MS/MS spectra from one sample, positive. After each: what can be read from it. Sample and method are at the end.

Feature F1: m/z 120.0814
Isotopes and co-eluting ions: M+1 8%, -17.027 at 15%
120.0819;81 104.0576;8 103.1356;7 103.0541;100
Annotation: Composition C8H10N+; not identified further. tR 1.5 min. CE 15.

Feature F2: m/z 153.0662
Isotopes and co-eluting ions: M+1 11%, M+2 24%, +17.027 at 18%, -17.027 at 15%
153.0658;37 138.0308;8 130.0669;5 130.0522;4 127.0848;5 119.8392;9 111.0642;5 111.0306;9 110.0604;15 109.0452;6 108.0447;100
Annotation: Composition C7H9N2O2+; not identified further. tR 1.5 min. CE 15.
Possible structures for C7H8N2O2 [M+H]+ (probability): 1-(4-hydroxyphenyl)urea, NC(=O)Nc1ccc(O)cc1, p=14%; other, p=86%

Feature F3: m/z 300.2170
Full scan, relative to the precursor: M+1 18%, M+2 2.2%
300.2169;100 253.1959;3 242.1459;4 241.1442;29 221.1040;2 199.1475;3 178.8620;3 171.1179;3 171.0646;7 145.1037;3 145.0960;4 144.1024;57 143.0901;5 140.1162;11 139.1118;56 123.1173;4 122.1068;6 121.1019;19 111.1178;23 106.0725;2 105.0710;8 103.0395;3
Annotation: Composition C16H30NO4+; not identified further. tR 6.2 min. CE 15.

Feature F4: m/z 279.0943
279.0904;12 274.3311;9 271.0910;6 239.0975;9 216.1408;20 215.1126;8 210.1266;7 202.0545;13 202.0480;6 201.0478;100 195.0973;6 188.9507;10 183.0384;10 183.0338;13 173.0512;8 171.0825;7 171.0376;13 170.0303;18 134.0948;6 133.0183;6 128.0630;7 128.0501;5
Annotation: Triphenylphosphine oxide, O=P(c1ccccc1)(c1ccccc1)c1ccccc1; C18H15OP, [M+H]+. No standard was run. Class: Benzene and substituted derivatives. tR 12.6 min. CE 15.
Possible structures for C18H15OP [M+H]+ (probability): Triphenylphosphine oxide, O=P(c1ccccc1)(c1ccccc1)c1ccccc1, p=95%; other, p=5%

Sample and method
MS platform: Waters SYNAPT G2-S
